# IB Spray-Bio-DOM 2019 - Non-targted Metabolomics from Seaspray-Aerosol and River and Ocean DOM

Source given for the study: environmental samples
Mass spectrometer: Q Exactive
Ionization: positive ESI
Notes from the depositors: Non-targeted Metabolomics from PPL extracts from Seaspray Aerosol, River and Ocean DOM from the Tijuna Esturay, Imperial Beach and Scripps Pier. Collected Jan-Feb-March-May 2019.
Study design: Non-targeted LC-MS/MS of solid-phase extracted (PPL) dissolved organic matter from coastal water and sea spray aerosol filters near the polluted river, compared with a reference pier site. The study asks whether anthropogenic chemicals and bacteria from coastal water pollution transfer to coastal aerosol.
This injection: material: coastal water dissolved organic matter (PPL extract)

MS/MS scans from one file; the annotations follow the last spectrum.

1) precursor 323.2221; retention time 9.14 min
strong (>30%): 91.054 [C7H7+] 93.070 [C7H9+] 105.070 [C8H9+] 107.086 [C8H11+] 119.086 [C9H11+] 121.101 [C9H13+] 131.086 [C10H11+] 133.101 [C10H13+] 135.117 [C10H15+] 145.101 [C11H13+] 147.117 [C11H15+] 171.117 [C13H15+] 213.164 [C16H21+] 231.175 [C16H23O+] 323.222 [C19H31O4+ (precursor)]
medium (5-30%): 79.054 [C6H7+] 81.070 [C6H9+] 95.086 [C7H11+] 149.096 [C10H13O+] 157.101 [C12H13+] 189.164 [C14H21+] 203.180 [C15H23+]
2) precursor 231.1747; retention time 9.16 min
strong (>30%): 147.117 [C11H15+] 213.164 [C16H21+] 231.175 [C16H23O+ (precursor)]
medium (5-30%): 81.070 [C6H9+] 91.054 [C7H7+] 93.070 [C7H9+] 95.086 [C7H11+] 105.070 [C8H9+] 117.070 [C9H9+] 119.086 [C9H11+] 121.101 [C9H13+] 129.070 [C10H9+] 131.086 [C10H11+] 133.101 [C10H13+] 143.086 [C11H11+] 145.101 [C11H13+] 157.101 [C12H13+] 171.117 [C13H15+] 185.133 [C14H17+] 187.148 [C14H19+]
weak (<5%): 135.117 [C10H15+] 213.128
3) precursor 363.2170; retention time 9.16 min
strong (>30%): 129.055 [C6H9O3+] 363.217 [C21H31O5+ (precursor)]
medium (5-30%): 81.070 [C6H9+] 101.060 [C5H9O2+] 159.117 [C12H15+] 161.097 [C11H13O+] 187.112 [C13H15O+] 215.107 [C14H15O2+] 271.170 [C18H23O2+] 275.128 [C16H19O4+] 289.144 [C17H21O4+] 313.180 [C20H25O3+] 331.191 [C20H27O4+] 345.207 [C21H29O4+]
weak (<5%): 95.086 [C7H11+] 107.086 [C8H11+] 109.065 [C7H9O+] 119.086 [C9H11+] 133.101 [C10H13+] 145.101 [C11H13+] 171.117 [C13H15+] 201.128 [C14H17O+]
4) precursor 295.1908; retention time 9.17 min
strong (>30%): 137.060 [C8H9O2+] 221.118 [C13H17O3+] 239.128 [C13H19O4+] 277.180 [C17H25O3+] 295.191 [C17H27O4+ (precursor)]
medium (5-30%): 119.086 [C9H11+] 133.101 [C10H13+] 151.112 [C10H15O+] 161.096 [C11H13O+] 175.112 [C12H15O+] 179.107 [C11H15O2+] 193.123 [C12H17O2+] 203.107
weak (<5%): 107.086 [C8H11+] 109.065 [C7H9O+] 121.101 [C9H13+] 147.117 [C11H15+] 149.096 [C10H13O+] 155.070 [C8H11O3+] 211.133 [C12H19O3+] 235.170 [C15H23O2+] 249.186 [C16H25O2+]
5) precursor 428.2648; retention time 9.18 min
strong (>30%): 99.044 [C5H7O2+] 221.117 [C13H17O3+] 249.185 [C16H25O2+] 267.196 [C16H27O3+] 277.181 [C17H25O3+] 295.191 [C17H27O4+]
medium (5-30%): 107.086 [C8H11+] 109.065 [C7H9O+] 119.086 [C9H11+] 121.101 [C9H13+] 123.081 [C8H11O+] 133.101 [C10H13+] 147.117 [C11H15+] 149.096 [C10H13O+] 161.096 [C11H13O+] 165.128 [C11H17O+] 175.112 [C12H15O+] 179.107 [C11H15O2+] 193.123 [C12H17O2+] 231.175 [C16H23O+] 235.170 [C15H23O2+] 239.128 [C13H19O4+]
6) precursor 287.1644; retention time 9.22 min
strong (>30%): 83.049 [C5H7O+] 149.060 [C9H9O2+] 269.154 [C18H21O2+] 287.165 [C18H23O3+ (precursor)]
medium (5-30%): 81.070 [C6H9+] 95.086 [C7H11+] 107.086 [C8H11+] 109.101 [C8H13+] 113.060 [C6H9O2+] 114.063 133.101 [C10H13+] 137.096 [C9H13O+] 145.101 [C11H13+] 159.117 [C12H15+] 171.117 [C13H15+] 177.091 [C11H13O2+] 203.107 [C13H15O2+] 227.107 [C15H15O2+] 227.143 [C16H19O+] 231.102 [C14H15O3+] 241.159 [C17H21O+] 245.154 [C16H21O2+]
7) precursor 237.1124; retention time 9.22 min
strong (>30%): 209.117 [C12H17O3+]
medium (5-30%): 83.049 [C5H7O+] 111.044 [C6H7O2+] 125.060 [C7H9O2+] 153.055 [C8H9O3+] 163.112 [C11H15O+] 181.050 [C9H9O4+] 181.122 [C11H17O2+] 191.107 [C12H15O2+] 237.112 [C13H17O4+ (precursor)]
weak (<5%): 135.044 195.102 219.102
8) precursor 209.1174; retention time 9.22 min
strong (>30%): 153.055 [C8H9O3+] 209.118 [C12H17O3+ (precursor)]
medium (5-30%): 83.049 [C5H7O+] 97.065 [C6H9O+] 107.049 [C7H7O+] 109.029 [C6H5O2+] 111.044 [C6H7O2+] 125.060 [C7H9O2+] 135.044 [C8H7O2+] 149.096 [C10H13O+] 163.112 [C11H15O+] 181.123 [C11H17O2+] 191.107 [C12H15O2+]
weak (<5%): 81.034 [C5H5O+] 93.070 [C7H9+] 107.086 [C8H11+] 121.101 [C9H13+] 135.117 [C10H15+] 145.101 [C11H13+] 165.091 [C10H13O2+] 175.076 [C11H11O2+] 193.086 [C11H13O3+]

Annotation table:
1 (323.2221): Ion formula C19H31O4+; adduct and structure open.
2 (231.1747): Ion formula C16H23O+; adduct and structure open. Possibly an in-source product of 1.
3 (363.2170): C21H31O5+; most likely C21H30O5 as [M+H]+. No structure assigned.
4 (295.1908): Ion formula C17H27O4+; adduct and structure open.
5 (428.2648): Ion formula C22H38NO7+; adduct and structure open.
6 (287.1644): Ion formula C18H23O3+; adduct and structure open.
7 (237.1124): Ion formula C13H17O4+; adduct and structure open.
8 (209.1174): Ion formula C12H17O3+; adduct and structure open.
